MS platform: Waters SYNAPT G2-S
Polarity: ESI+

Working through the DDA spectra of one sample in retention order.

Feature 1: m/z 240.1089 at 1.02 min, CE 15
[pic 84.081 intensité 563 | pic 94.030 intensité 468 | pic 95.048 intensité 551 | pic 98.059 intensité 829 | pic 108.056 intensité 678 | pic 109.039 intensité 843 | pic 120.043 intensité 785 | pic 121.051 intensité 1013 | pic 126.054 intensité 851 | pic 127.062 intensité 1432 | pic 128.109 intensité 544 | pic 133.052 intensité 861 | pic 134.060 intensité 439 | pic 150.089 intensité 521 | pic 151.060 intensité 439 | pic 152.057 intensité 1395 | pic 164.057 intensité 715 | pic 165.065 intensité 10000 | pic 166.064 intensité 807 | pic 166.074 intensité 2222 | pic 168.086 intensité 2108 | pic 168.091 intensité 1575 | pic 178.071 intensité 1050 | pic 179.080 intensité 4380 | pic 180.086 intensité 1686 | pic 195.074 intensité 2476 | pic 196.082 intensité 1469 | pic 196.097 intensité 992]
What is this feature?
C9H13N5O3, [M+H]+: Dihydrobiopterin or an isomer (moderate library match). CC(O)C(O)C1=Nc2c(O)nc(=N)[nH]c2NC1. (Organoheterocyclic compounds / Pteridines and derivatives).
Fragment ions: m/z 108.056 C5H6N3+ (C4H8N2O3 lost) | m/z 121.051 C5H5N4+ (C4H9NO3 lost) | m/z 127.062 C4H7N4O+ (C5H7NO2 lost) | m/z 152.057 C5H6N5O+ (C4H8O2 lost) | m/z 164.057 C6H6N5O+ (C3H8O2 lost) | m/z 165.065 C6H7N5O+• | m/z 166.074 C6H8N5O+ (C3H6O2 lost) | m/z 168.091 C8H12N2O2+• | m/z 179.080 C7H9N5O+•

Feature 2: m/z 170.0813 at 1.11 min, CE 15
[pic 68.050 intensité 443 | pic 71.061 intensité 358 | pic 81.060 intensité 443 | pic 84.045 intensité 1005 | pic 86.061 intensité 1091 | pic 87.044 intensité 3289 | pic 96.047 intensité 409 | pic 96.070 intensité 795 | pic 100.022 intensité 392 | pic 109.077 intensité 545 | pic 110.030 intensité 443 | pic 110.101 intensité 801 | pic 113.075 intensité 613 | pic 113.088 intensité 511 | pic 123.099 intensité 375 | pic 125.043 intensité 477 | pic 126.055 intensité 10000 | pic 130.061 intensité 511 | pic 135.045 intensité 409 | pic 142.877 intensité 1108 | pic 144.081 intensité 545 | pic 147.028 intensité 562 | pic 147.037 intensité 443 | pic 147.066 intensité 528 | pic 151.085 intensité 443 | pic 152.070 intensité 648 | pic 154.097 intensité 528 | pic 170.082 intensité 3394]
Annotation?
Ion formula C8H12NO3+; adduct and structure open.
Fragment ions: m/z 68.050 C4H6N+ (C4H6O3 lost) | m/z 84.045 C4H6NO+ (C4H6O2 lost) | m/z 86.061 C4H8NO+ (C4H4O2 lost) | m/z 87.044 C4H7O2+ (C4H5NO lost) | m/z 126.055 C6H8NO2+ (C2H4O lost) | m/z 135.045 C8H7O2+ (H2O + NH3 lost) | m/z 170.082 C8H12NO3+ (precursor)

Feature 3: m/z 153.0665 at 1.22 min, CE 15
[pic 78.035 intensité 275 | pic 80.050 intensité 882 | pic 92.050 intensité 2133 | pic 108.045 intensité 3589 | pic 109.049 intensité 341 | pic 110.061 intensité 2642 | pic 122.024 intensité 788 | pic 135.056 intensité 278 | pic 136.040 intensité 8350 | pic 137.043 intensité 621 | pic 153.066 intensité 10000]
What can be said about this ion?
Best structure, with high confidence: N1-Methyl-2-pyridone-5-carboxamide, Cn1cc(C(N)=O)ccc1=O (C7H8N2O2, [M+H]+). Likely class: Pyridines and derivatives.
Candidates for C7H8N2O2 [M+H]+, with the chance of each: N1-Methyl-2-pyridone-5-carboxamide, Cn1cc(C(N)=O)ccc1=O, p=0.93 | something else, p=0.07
Fragment ions: m/z 80.050 C5H6N+ (C2H3NO2 lost) | m/z 92.050 C6H6N+ (CH3NO2 lost) | m/z 108.045 C6H6NO+ (CH3NO lost) | m/z 110.061 C6H8NO+ (HNCO lost) | m/z 122.024 C6H4NO2+ (CH5N lost) | m/z 136.040 C7H6NO2+ (NH3 lost) | m/z 153.066 C7H9N2O2+ (precursor)
